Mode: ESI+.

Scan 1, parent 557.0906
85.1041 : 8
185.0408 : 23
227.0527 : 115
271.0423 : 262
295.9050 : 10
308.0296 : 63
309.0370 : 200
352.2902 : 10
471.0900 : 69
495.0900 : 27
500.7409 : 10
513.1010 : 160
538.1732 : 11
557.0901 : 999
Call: C24H22NaO14+; most likely C24H22O14 as [M+Na]+. No structure assigned. Class: Flavonoids. (p = 0.99). Retention 295 s.
Peak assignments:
- m/z 227.0527 C8H12NaO6+
- m/z 271.0423 C9H12NaO8+
- m/z 308.0296 C15H9NaO6+•
- m/z 309.0370 C15H10NaO6+
- m/z 471.0900 C21H20NaO11+
- m/z 495.0900 C23H20NaO11+
- m/z 513.1010 C23H22NaO12+
- m/z 557.0901 C24H22NaO14+ precursor
Candidates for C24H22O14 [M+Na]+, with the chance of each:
- 49% UNII-Y21Y84KXUM, O=C(O)CC(=O)OCC1OC(Oc2c(-c3ccc(O)cc3)oc3cc(O)cc(O)c3c2=O)C(O)C(O)C1O
- 13% O=C(O)CC(=O)OC1C(O)C(CO)OC(Oc2c(-c3ccc(O)cc3)oc3cc(O)cc(O)c3c2=O)C1O
- 11% O=C(O)CC(=O)OC1C(CO)OC(Oc2c(-c3ccc(O)cc3)oc3cc(O)cc(O)c3c2=O)C(O)C1O
- 27% something else

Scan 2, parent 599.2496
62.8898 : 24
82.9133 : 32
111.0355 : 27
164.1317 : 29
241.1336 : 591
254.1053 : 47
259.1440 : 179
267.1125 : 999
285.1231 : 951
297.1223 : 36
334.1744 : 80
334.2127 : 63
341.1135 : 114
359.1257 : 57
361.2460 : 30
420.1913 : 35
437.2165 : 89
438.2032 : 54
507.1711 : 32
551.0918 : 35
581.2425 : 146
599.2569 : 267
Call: C33H35N4O7+; most likely C33H34N4O7 as [M+H]+. No structure assigned. Class: Tetrapyrroles and derivatives. (p = 0.94). Retention 304 s.
Peak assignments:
- m/z 241.1336 C15H17N2O+
- m/z 259.1440 C15H19N2O2+
- m/z 267.1125 C16H15N2O2+
- m/z 285.1231 C16H17N2O3+
- m/z 341.1135 C18H17N2O5+
- m/z 359.1257 C18H19N2O6+
- m/z 438.2032 C24H28N3O5+
- m/z 581.2425 C33H33N4O6+
- m/z 599.2569 C33H35N4O7+ precursor
Candidates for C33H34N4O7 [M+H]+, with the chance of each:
- 13% C=CC1=C(C)C(=O)NC1=Cc1[nH]c(C(=O)c2[nH]c(C=C3NC(=O)C(C)=C3CCC(=O)O)c(CCC(=O)O)c2C)c(C=C)c1C
- 12% C=CC1=C(C)C(=Cc2[nH]c(C(=O)c3[nH]c(C=C4NC(=O)C(C)=C4CCC(=O)O)c(CCC(=O)O)c3C)c(C)c2C=C)NC1=O
- 5% C=CC1=C(C)C(=Cc2[nH]c(C(=O)c3[nH]c(C=C4NC(=O)C(C)=C4C=C)c(C)c3CCC(=O)O)c(CCC(=O)O)c2C)NC1=O
- 70% something else

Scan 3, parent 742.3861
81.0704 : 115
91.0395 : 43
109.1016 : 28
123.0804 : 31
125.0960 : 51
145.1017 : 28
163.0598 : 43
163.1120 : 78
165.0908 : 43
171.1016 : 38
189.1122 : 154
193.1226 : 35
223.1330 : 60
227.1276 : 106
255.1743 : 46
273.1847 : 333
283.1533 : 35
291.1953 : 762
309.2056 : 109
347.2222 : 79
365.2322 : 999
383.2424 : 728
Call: C33H60NO17+; most likely C33H56O17 as [M+NH4]+. No structure assigned. (p = 0.94). Retention 311 s.
Peak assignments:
- m/z 81.0704 C6H9+
- m/z 91.0395 C3H7O3+
- m/z 125.0960 C8H13O+
- m/z 163.0598 C6H11O5+
- m/z 163.1120 C11H15O+
- m/z 165.0908 C10H13O2+
- m/z 189.1122 C9H17O4+
- m/z 223.1330 C13H19O3+
- m/z 227.1276 C12H19O4+
- m/z 255.1743 C18H23O+
- m/z 273.1847 C18H25O2+
- m/z 291.1953 C18H27O3+
- m/z 309.2056 C18H29O4+
- m/z 347.2222 C21H31O4+
- m/z 365.2322 C21H33O5+
- m/z 383.2424 C21H35O6+

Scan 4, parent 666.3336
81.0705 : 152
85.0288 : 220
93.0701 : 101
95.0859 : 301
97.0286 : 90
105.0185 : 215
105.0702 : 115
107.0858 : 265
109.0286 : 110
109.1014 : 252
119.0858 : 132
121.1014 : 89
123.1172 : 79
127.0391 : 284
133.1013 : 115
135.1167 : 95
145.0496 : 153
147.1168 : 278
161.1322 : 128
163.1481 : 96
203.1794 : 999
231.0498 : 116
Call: C30H52NO15+; most likely C30H48O15 as [M+NH4]+. No structure assigned. (p = 0.99). Retention 315 s.
Peak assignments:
- m/z 81.0705 C6H9+
- m/z 85.0288 C4H5O2+
- m/z 93.0701 C7H9+
- m/z 95.0859 C7H11+
- m/z 97.0286 C5H5O2+
- m/z 105.0185 C3H5O4+
- m/z 105.0702 C8H9+
- m/z 107.0858 C8H11+
- m/z 109.0286 C6H5O2+
- m/z 109.1014 C8H13+
- m/z 119.0858 C9H11+
- m/z 121.1014 C9H13+
- m/z 123.1172 C9H15+
- m/z 127.0391 C6H7O3+
- m/z 133.1013 C10H13+
- m/z 135.1167 C10H15+
- m/z 145.0496 C6H9O4+
- m/z 147.1168 C11H15+
- m/z 161.1322 C12H17+
- m/z 163.1481 C12H19+
- m/z 203.1794 C15H23+
- m/z 231.0498 C9H11O7+

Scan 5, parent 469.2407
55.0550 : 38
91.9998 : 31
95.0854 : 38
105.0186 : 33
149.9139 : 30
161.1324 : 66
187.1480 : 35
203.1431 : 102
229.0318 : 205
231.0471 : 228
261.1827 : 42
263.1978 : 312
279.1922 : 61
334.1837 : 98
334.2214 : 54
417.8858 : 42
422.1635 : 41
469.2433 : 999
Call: C22H38NaO9+; most likely C22H38O9 as [M+Na]+. No structure assigned. (p = 0.91). Retention 316 s.
Peak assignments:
- m/z 55.0550 C4H7+
- m/z 95.0854 C7H11+
- m/z 105.0186 C3H5O4+
- m/z 161.1324 C12H17+
- m/z 187.1480 C14H19+
- m/z 203.1431 C14H19O+
- m/z 229.0318 C7H10NaO7+
- m/z 231.0471 C7H12NaO7+
- m/z 261.1827 C15H26NaO2+
- m/z 263.1978 C15H28NaO2+
- m/z 279.1922 C15H28NaO3+
- m/z 469.2433 C22H38NaO9+ precursor

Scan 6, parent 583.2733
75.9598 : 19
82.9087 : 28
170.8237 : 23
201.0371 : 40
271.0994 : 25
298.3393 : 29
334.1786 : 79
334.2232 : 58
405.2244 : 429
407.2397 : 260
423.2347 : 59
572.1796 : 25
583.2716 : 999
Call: C27H44NaO12+; most likely C27H44O12 as [M+Na]+. No structure assigned. (p = 0.93). Retention 318 s.
Peak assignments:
- m/z 201.0371 C6H10NaO6+
- m/z 334.1786 C19H26O5+•
- m/z 405.2244 C21H34NaO6+
- m/z 407.2397 C21H36NaO6+
- m/z 423.2347 C21H36NaO7+
- m/z 583.2716 C27H44NaO12+ precursor

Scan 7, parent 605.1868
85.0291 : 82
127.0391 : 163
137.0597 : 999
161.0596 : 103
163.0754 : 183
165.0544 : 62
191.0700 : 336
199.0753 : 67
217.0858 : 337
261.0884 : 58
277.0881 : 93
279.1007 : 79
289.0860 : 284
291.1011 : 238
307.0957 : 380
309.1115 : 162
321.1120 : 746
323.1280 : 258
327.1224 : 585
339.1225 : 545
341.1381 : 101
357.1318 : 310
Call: C29H33O14+; most likely C29H32O14 as [M+H]+. No structure assigned. (p = 0.83). Retention 320 s.
Peak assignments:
- m/z 85.0291 C4H5O2+
- m/z 127.0391 C6H7O3+
- m/z 137.0597 C8H9O2+
- m/z 161.0596 C10H9O2+
- m/z 163.0754 C10H11O2+
- m/z 165.0544 C9H9O3+
- m/z 191.0700 C11H11O3+
- m/z 199.0753 C13H11O2+
- m/z 217.0858 C13H13O3+
- m/z 279.1007 C18H15O3+
- m/z 289.0860 C19H13O3+
- m/z 291.1011 C19H15O3+
- m/z 307.0957 C19H15O4+
- m/z 309.1115 C19H17O4+
- m/z 321.1120 C20H17O4+
- m/z 323.1280 C20H19O4+
- m/z 327.1224 C19H19O5+
- m/z 339.1225 C20H19O5+
- m/z 341.1381 C20H21O5+
- m/z 357.1318 C20H21O6+

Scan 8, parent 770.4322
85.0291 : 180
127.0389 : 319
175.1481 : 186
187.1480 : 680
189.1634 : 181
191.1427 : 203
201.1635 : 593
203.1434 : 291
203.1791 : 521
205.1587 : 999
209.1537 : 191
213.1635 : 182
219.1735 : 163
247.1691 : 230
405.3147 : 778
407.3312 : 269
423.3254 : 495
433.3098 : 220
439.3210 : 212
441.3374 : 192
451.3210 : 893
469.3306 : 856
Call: C39H64NO14+; most likely C39H60O14 as [M+NH4]+. No structure assigned. (p = 0.99). Retention 321 s.
Peak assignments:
- m/z 85.0291 C4H5O2+
- m/z 127.0389 C6H7O3+
- m/z 175.1481 C13H19+
- m/z 187.1480 C14H19+
- m/z 189.1634 C14H21+
- m/z 191.1427 C13H19O+
- m/z 201.1635 C15H21+
- m/z 203.1434 C14H19O+
- m/z 203.1791 C15H23+
- m/z 205.1587 C14H21O+
- m/z 209.1537 C13H21O2+
- m/z 213.1635 C16H21+
- m/z 219.1735 C15H23O+
- m/z 247.1691 C16H23O2+
- m/z 405.3147 C29H41O+
- m/z 407.3312 C29H43O+
- m/z 423.3254 C29H43O2+
- m/z 439.3210 C29H43O3+
- m/z 441.3374 C29H45O3+
- m/z 451.3210 C30H43O3+
- m/z 469.3306 C30H45O4+

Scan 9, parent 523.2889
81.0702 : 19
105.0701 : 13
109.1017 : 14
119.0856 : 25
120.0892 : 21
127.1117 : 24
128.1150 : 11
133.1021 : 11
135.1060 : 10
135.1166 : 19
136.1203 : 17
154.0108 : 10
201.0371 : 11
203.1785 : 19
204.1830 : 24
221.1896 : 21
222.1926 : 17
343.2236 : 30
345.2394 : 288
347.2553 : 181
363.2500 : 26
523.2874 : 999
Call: C26H44NaO9+; most likely C26H44O9 as [M+Na]+. No structure assigned. (p = 0.91). Retention 321 s.
Peak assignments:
- m/z 81.0702 C6H9+
- m/z 105.0701 C8H9+
- m/z 109.1017 C8H13+
- m/z 119.0856 C9H11+
- m/z 127.1117 C8H15O+
- m/z 135.1166 C10H15+
- m/z 221.1896 C15H25O+
- m/z 343.2236 C20H32NaO3+
- m/z 345.2394 C20H34NaO3+
- m/z 347.2553 C20H36NaO3+
- m/z 363.2500 C20H36NaO4+
- m/z 523.2874 C26H44NaO9+ precursor

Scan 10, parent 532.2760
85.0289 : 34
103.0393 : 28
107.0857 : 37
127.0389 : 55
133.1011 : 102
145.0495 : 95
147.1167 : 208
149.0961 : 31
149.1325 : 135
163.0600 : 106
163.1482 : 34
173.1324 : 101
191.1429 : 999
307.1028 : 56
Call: C25H42NO11+; most likely C25H38O11 as [M+NH4]+. No structure assigned. (p = 0.99). Retention 323 s.
Peak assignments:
- m/z 127.0389 C6H7O3+
- m/z 133.1011 C10H13+
- m/z 145.0495 C6H9O4+
- m/z 147.1167 C11H15+
- m/z 149.1325 C11H17+
- m/z 163.0600 C6H11O5+
- m/z 173.1324 C13H17+
- m/z 191.1429 C13H19O+
- m/z 307.1028 C12H19O9+
Candidates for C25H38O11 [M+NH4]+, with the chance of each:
- 13% CC1=CC(=O)CC(C)(C)C1C=CC(C)OC1OC(CO)C(O)C(OC(=O)CC(C)(O)CC(=O)O)C1O (in silico)
- 7% CC1=CC(=O)CC(C)(C)C1C=CC(C)OC1OC(COC(=O)CC(C)(O)CC(=O)O)C(O)C(O)C1O (in silico)
- 80% something else

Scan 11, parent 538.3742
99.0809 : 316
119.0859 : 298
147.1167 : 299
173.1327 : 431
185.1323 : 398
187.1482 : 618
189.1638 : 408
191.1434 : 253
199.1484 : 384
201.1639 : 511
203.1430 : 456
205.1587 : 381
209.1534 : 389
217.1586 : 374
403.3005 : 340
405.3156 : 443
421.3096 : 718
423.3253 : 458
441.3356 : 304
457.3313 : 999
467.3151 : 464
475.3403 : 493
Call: C30H52NO7+; most likely C30H48O7 as [M+NH4]+. No structure assigned. (p = 1.00). Retention 324 s.
Peak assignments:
- m/z 99.0809 C6H11O+
- m/z 119.0859 C9H11+
- m/z 147.1167 C11H15+
- m/z 173.1327 C13H17+
- m/z 185.1323 C14H17+
- m/z 187.1482 C14H19+
- m/z 189.1638 C14H21+
- m/z 191.1434 C13H19O+
- m/z 199.1484 C15H19+
- m/z 201.1639 C15H21+
- m/z 203.1430 C14H19O+
- m/z 205.1587 C14H21O+
- m/z 209.1534 C13H21O2+
- m/z 217.1586 C15H21O+
- m/z 403.3005 C29H39O+
- m/z 405.3156 C29H41O+
- m/z 421.3096 C29H41O2+
- m/z 423.3253 C29H43O2+
- m/z 441.3356 C29H45O3+
- m/z 457.3313 C29H45O4+
- m/z 467.3151 C30H43O4+
- m/z 475.3403 C29H47O5+

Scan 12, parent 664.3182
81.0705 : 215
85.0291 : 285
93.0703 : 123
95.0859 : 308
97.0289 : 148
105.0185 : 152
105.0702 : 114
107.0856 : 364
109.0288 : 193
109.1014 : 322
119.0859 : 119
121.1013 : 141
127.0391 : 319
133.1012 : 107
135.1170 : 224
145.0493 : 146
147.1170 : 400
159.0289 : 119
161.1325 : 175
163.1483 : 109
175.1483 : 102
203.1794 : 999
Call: C30H50NO15+; most likely C30H46O15 as [M+NH4]+. No structure assigned. (p = 0.92). Retention 331 s.
Peak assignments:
- m/z 81.0705 C6H9+
- m/z 85.0291 C4H5O2+
- m/z 93.0703 C7H9+
- m/z 95.0859 C7H11+
- m/z 97.0289 C5H5O2+
- m/z 105.0185 C3H5O4+
- m/z 105.0702 C8H9+
- m/z 107.0856 C8H11+
- m/z 109.0288 C6H5O2+
- m/z 109.1014 C8H13+
- m/z 119.0859 C9H11+
- m/z 121.1013 C9H13+
- m/z 127.0391 C6H7O3+
- m/z 133.1012 C10H13+
- m/z 135.1170 C10H15+
- m/z 145.0493 C6H9O4+
- m/z 147.1170 C11H15+
- m/z 159.0289 C6H7O5+
- m/z 161.1325 C12H17+
- m/z 163.1483 C12H19+
- m/z 175.1483 C13H19+
- m/z 203.1794 C15H23+

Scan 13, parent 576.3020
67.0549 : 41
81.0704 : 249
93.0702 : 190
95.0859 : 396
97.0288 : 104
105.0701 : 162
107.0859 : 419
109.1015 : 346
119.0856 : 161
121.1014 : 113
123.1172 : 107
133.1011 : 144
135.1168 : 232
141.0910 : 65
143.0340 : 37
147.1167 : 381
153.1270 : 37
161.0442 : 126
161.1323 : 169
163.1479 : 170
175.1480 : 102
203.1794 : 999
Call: C27H46NO12+; most likely C27H42O12 as [M+NH4]+. No structure assigned. (p = 0.94). Retention 338 s.
Peak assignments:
- m/z 67.0549 C5H7+
- m/z 81.0704 C6H9+
- m/z 93.0702 C7H9+
- m/z 95.0859 C7H11+
- m/z 97.0288 C5H5O2+
- m/z 105.0701 C8H9+
- m/z 107.0859 C8H11+
- m/z 109.1015 C8H13+
- m/z 119.0856 C9H11+
- m/z 121.1014 C9H13+
- m/z 123.1172 C9H15+
- m/z 133.1011 C10H13+
- m/z 135.1168 C10H15+
- m/z 141.0910 C8H13O2+
- m/z 147.1167 C11H15+
- m/z 161.0442 C6H9O5+
- m/z 161.1323 C12H17+
- m/z 163.1479 C12H19+
- m/z 175.1480 C13H19+
- m/z 203.1794 C15H23+

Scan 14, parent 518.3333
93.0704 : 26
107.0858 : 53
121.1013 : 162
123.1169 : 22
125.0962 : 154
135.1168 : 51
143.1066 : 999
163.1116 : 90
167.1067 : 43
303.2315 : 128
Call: C26H48NO9+; most likely C26H44O9 as [M+NH4]+. No structure assigned. (p = 0.95). Retention 340 s.
Peak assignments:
- m/z 107.0858 C8H11+
- m/z 121.1013 C9H13+
- m/z 125.0962 C8H13O+
- m/z 135.1168 C10H15+
- m/z 143.1066 C8H15O2+
- m/z 163.1116 C11H15O+
- m/z 167.1067 C10H15O2+

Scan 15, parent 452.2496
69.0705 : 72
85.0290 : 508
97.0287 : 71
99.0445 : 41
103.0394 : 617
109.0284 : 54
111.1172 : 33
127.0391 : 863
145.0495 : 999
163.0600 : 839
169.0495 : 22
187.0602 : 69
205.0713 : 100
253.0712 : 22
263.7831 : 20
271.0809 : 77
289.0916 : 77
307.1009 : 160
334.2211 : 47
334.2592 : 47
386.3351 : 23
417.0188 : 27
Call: C20H38NO10+; most likely C20H34O10 as [M+NH4]+. No structure assigned. (p = 0.99). Retention 349 s.
Peak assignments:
- m/z 69.0705 C5H9+
- m/z 85.0290 C4H5O2+
- m/z 97.0287 C5H5O2+
- m/z 99.0445 C5H7O2+
- m/z 103.0394 C4H7O3+
- m/z 109.0284 C6H5O2+
- m/z 127.0391 C6H7O3+
- m/z 145.0495 C6H9O4+
- m/z 163.0600 C6H11O5+
- m/z 187.0602 C8H11O5+
- m/z 205.0713 C8H13O6+
- m/z 334.2211 C16H32NO6+
- m/z 334.2592 C17H36NO5+
Candidates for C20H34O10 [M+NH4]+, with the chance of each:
- 16% C=CC(CCCCC)OC1OC(COC(=O)CC(C)(O)CC(=O)O)C(O)C(O)C1O (in silico)
- 84% something else

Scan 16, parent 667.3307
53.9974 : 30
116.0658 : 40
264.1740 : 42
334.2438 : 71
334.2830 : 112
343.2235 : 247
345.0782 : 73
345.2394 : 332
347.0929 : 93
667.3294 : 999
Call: C32H52NaO13+; most likely C32H52O13 as [M+Na]+. No structure assigned. (p = 0.95). Retention 355 s.
Peak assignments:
- m/z 343.2235 C20H32NaO3+
- m/z 345.0782 C12H18NaO10+
- m/z 345.2394 C20H34NaO3+
- m/z 347.0929 C21H15O5+
- m/z 667.3294 C32H52NaO13+ precursor

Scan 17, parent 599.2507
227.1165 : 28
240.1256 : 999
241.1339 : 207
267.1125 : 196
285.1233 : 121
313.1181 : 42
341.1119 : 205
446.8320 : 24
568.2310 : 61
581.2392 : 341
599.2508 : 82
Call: C33H35N4O7+; most likely C33H34N4O7 as [M+H]+. No structure assigned. Class: Tetrapyrroles and derivatives. (p = 0.96). Retention 359 s.
Peak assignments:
- m/z 240.1256 C15H16N2O+•
- m/z 241.1339 C15H17N2O+
- m/z 267.1125 C16H15N2O2+
- m/z 285.1233 C16H17N2O3+
- m/z 313.1181 C17H17N2O4+
- m/z 341.1119 C18H17N2O5+
- m/z 581.2392 C33H33N4O6+
- m/z 599.2508 C33H35N4O7+ precursor
Candidates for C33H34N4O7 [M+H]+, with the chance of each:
- 10% C=CC1=C(C)C(=Cc2[nH]c(C(=O)c3[nH]c(C=C4NC(=O)C(C)=C4CCC(=O)O)c(CCC(=O)O)c3C)c(C)c2C=C)NC1=O
- 10% C=CC1=C(C)C(=O)NC1=Cc1[nH]c(C(=O)c2[nH]c(C=C3NC(=O)C(C)=C3CCC(=O)O)c(CCC(=O)O)c2C)c(C=C)c1C
- 3% C=CC1=C(C)C(=Cc2[nH]c(C(=O)c3[nH]c(C=C4NC(=O)C(C)=C4C=C)c(C)c3CCC(=O)O)c(CCC(=O)O)c2C)NC1=O
- 77% something else

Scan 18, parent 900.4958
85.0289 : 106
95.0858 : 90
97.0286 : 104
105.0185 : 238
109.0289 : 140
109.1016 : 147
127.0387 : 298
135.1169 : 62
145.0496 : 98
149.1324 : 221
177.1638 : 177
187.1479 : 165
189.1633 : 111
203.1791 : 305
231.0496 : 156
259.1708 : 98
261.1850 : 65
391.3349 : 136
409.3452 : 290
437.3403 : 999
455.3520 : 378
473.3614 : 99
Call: C45H74NO17+; most likely C45H70O17 as [M+NH4]+. No structure assigned. Class: Prenol lipids. (p = 0.93). Retention 361 s.
Peak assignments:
- m/z 85.0289 C4H5O2+
- m/z 95.0858 C7H11+
- m/z 97.0286 C5H5O2+
- m/z 105.0185 C3H5O4+
- m/z 109.0289 C6H5O2+
- m/z 109.1016 C8H13+
- m/z 127.0387 C6H7O3+
- m/z 135.1169 C10H15+
- m/z 145.0496 C6H9O4+
- m/z 149.1324 C11H17+
- m/z 177.1638 C13H21+
- m/z 187.1479 C14H19+
- m/z 189.1633 C14H21+
- m/z 203.1791 C15H23+
- m/z 231.0496 C9H11O7+
- m/z 259.1708 C17H23O2+
- m/z 261.1850 C17H25O2+
- m/z 391.3349 C29H43+
- m/z 409.3452 C29H45O+
- m/z 437.3403 C30H45O2+
- m/z 455.3520 C30H47O3+
- m/z 473.3614 C30H49O4+

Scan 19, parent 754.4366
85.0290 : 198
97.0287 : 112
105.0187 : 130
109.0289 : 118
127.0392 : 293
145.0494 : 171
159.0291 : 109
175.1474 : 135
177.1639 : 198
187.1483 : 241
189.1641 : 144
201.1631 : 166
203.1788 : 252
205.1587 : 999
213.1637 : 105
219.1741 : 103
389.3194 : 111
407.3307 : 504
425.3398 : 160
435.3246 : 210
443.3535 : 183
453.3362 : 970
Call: C39H64NO13+; most likely C39H60O13 as [M+NH4]+. No structure assigned. Class: Prenol lipids. (p = 0.99). Retention 367 s.
Peak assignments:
- m/z 85.0290 C4H5O2+
- m/z 97.0287 C5H5O2+
- m/z 105.0187 C3H5O4+
- m/z 109.0289 C6H5O2+
- m/z 127.0392 C6H7O3+
- m/z 145.0494 C6H9O4+
- m/z 159.0291 C6H7O5+
- m/z 175.1474 C13H19+
- m/z 177.1639 C13H21+
- m/z 187.1483 C14H19+
- m/z 189.1641 C14H21+
- m/z 201.1631 C15H21+
- m/z 203.1788 C15H23+
- m/z 205.1587 C14H21O+
- m/z 213.1637 C16H21+
- m/z 219.1741 C15H23O+
- m/z 389.3194 C29H41+
- m/z 407.3307 C29H43O+
- m/z 425.3398 C29H45O2+
- m/z 435.3246 C30H43O2+
- m/z 443.3535 C29H47O3+
- m/z 453.3362 C30H45O3+

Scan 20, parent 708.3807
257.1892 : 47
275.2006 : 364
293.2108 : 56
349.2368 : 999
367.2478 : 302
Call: C33H58NO15+; most likely C33H54O15 as [M+NH4]+. No structure assigned. Class: Fatty Acyls. (p = 0.98). Retention 370 s.
Peak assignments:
- m/z 257.1892 C18H25O+
- m/z 275.2006 C18H27O2+
- m/z 293.2108 C18H29O3+
- m/z 349.2368 C21H33O4+
- m/z 367.2478 C21H35O5+
Candidates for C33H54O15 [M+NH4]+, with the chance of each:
- 11% CCC=CCC1C(=O)C=CC1CCCCCCCC(=O)OC(CO)COC1OC(COC2OC(CO)C(O)C(O)C2O)C(O)C(O)C1O
- 4% CCC=CCC1C(=O)C=CC1CCCCCCCC(=O)OCC(O)COC1OC(COC2OC(CO)C(O)C(O)C2O)C(O)C(O)C1O (in silico)
- 85% something else

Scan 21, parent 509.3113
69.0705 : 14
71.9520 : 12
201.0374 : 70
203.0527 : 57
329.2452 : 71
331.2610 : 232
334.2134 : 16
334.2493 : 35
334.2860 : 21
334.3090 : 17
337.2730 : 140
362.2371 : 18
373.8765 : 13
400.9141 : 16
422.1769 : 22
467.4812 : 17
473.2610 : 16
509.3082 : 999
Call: C26H46NaO8+; most likely C26H46O8 as [M+Na]+. No structure assigned. (p = 0.93). Retention 377 s.
Peak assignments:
- m/z 69.0705 C5H9+
- m/z 201.0374 C6H10NaO6+
- m/z 203.0527 C6H12NaO6+
- m/z 329.2452 C20H34NaO2+
- m/z 331.2610 C20H36NaO2+
- m/z 509.3082 C26H46NaO8+ precursor

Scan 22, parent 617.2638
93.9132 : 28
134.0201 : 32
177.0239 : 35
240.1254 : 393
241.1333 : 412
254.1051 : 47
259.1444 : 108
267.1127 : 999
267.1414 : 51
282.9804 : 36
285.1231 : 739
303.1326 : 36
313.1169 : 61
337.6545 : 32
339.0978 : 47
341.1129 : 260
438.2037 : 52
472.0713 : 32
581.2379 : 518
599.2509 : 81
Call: C33H37N4O8+; most likely C33H36N4O8 as [M+H]+. No structure assigned. (p = 0.91). Retention 388 s.
Peak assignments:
- m/z 240.1254 C15H16N2O+•
- m/z 241.1333 C15H17N2O+
- m/z 259.1444 C15H19N2O2+
- m/z 267.1127 C16H15N2O2+
- m/z 285.1231 C16H17N2O3+
- m/z 313.1169 C17H17N2O4+
- m/z 339.0978 C18H15N2O5+
- m/z 341.1129 C18H17N2O5+
- m/z 438.2037 C24H28N3O5+
- m/z 581.2379 C33H33N4O6+
- m/z 599.2509 C33H35N4O7+

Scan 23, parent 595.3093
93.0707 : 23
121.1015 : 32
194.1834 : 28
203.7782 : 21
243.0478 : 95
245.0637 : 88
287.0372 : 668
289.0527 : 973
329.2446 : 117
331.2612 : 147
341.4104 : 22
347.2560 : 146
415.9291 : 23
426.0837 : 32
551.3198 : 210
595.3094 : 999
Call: C29H48NaO11+; most likely C29H48O11 as [M+Na]+. No structure assigned. Class: Prenol lipids. (p = 0.97). Retention 389 s.
Peak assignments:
- m/z 243.0478 C8H12NaO7+
- m/z 245.0637 C8H14NaO7+
- m/z 287.0372 C9H12NaO9+
- m/z 289.0527 C9H14NaO9+
- m/z 329.2446 C20H34NaO2+
- m/z 331.2612 C20H36NaO2+
- m/z 347.2560 C20H36NaO3+
- m/z 551.3198 C28H48NaO9+
- m/z 595.3094 C29H48NaO11+ precursor

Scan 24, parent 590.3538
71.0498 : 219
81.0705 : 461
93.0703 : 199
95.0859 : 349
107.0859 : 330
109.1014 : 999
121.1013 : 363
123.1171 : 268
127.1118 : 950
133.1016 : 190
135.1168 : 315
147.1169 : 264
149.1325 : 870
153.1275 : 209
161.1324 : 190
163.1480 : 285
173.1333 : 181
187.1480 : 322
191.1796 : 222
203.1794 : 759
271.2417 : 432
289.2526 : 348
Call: C29H52NO11+; most likely C29H48O11 as [M+NH4]+. No structure assigned. (p = 0.80). Retention 389 s.
Peak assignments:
- m/z 71.0498 C4H7O+
- m/z 81.0705 C6H9+
- m/z 93.0703 C7H9+
- m/z 95.0859 C7H11+
- m/z 107.0859 C8H11+
- m/z 109.1014 C8H13+
- m/z 121.1013 C9H13+
- m/z 123.1171 C9H15+
- m/z 127.1118 C8H15O+
- m/z 133.1016 C10H13+
- m/z 135.1168 C10H15+
- m/z 147.1169 C11H15+
- m/z 149.1325 C11H17+
- m/z 153.1275 C10H17O+
- m/z 161.1324 C12H17+
- m/z 163.1480 C12H19+
- m/z 173.1333 C13H17+
- m/z 187.1480 C14H19+
- m/z 191.1796 C14H23+
- m/z 203.1794 C15H23+
- m/z 271.2417 C20H31+
- m/z 289.2526 C20H33O+

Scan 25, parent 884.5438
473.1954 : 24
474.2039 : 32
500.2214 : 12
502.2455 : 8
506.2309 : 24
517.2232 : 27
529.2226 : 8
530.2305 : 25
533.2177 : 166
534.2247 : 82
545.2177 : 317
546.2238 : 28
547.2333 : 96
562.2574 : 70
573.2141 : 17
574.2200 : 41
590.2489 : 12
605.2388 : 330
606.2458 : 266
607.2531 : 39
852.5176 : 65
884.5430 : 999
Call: No annotation. Retention 457 s.

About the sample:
Species: Symphytum officinale
Acquired on: Orbitrap Fusion
Study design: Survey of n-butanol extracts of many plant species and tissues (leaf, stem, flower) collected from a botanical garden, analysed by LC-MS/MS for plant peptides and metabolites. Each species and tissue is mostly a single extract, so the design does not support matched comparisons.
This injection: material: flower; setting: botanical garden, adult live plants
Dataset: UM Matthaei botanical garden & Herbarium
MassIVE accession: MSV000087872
